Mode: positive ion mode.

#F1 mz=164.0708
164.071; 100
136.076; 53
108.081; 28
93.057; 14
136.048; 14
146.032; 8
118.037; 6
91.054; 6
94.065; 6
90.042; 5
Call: Best ion formula, uncertain: C9H10NO2+. RT 8.0 min.
Annotated peaks: m/z 91.054 C7H7+ loss of C2H3NO2; m/z 93.057 C6H7N+•; m/z 94.065 C6H8N+ loss of C3H2O2; m/z 108.081 C7H10N+ loss of C2O2; m/z 136.076 C8H10NO+ loss of CO; m/z 164.071 precursor

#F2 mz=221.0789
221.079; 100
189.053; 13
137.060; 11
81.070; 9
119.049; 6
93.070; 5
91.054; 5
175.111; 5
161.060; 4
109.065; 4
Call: The ion is C10H14NaO4+. RT 8.0 min.
Annotated peaks: m/z 81.070 C6H9+; m/z 91.054 C7H7+; m/z 93.070 C7H9+; m/z 109.065 C7H9O+; m/z 119.049 C8H7O+; m/z 137.060 C8H9O2+ loss of C2H5NaO2; m/z 161.060 C10H9O2+ loss of H5NaO2; m/z 189.053 C9H10NaO3+ loss of CH4O; m/z 221.079 precursor

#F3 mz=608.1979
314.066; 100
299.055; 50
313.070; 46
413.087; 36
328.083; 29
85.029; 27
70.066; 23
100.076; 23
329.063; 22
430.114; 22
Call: Ion C28H34NO14+, likely [M+H]+ of C28H33NO14; structure open. RT 8.0 min.
Annotated peaks: m/z 70.066 C4H8N+; m/z 85.029 C4H5O2+; m/z 100.076 C5H10NO+; m/z 299.055 C16H11O6+; m/z 313.070 C17H13O6+; m/z 314.066 C16H12NO6+; m/z 328.083 C17H14NO6+; m/z 413.087 C21H17O9+; m/z 430.114 C21H20NO9+

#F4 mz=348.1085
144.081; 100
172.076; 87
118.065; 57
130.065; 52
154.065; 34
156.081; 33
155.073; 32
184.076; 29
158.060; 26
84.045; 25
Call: The ion is C17H18NO7+. RT 8.0 min.
Annotated peaks: m/z 84.045 C4H6NO+; m/z 118.065 C8H8N+; m/z 130.065 C9H8N+; m/z 144.081 C10H10N+; m/z 154.065 C11H8N+; m/z 155.073 C11H9N+•; m/z 156.081 C11H10N+; m/z 158.060 C10H8NO+; m/z 172.076 C11H10NO+; m/z 184.076 C12H10NO+

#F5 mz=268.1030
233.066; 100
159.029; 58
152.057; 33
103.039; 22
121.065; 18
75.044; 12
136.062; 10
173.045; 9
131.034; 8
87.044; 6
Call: Ion C9H18NO8+, likely [M+NH4]+ of C9H14O8; structure open. RT 7.9 min.
Annotated peaks: m/z 75.044 C3H7O2+; m/z 87.044 C4H7O2+; m/z 103.039 C4H7O3+; m/z 121.065 C8H9O+; m/z 131.034 C5H7O4+; m/z 159.029 C6H7O5+; m/z 173.045 C7H9O5+ loss of C2H9NO3; m/z 233.066 C9H13O7+ loss of H2O + NH3

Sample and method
Organism listed for the study: Solanum lycopersicum
Instrument: Q Exactive
Sample metadata: method: Scherzo column, positive ESI, Q Exactive; material: soil; extract: methanol-water (1:1)
Project: Tomato Endophyte Positive Mode
Keywords: Tomato, Endophyte
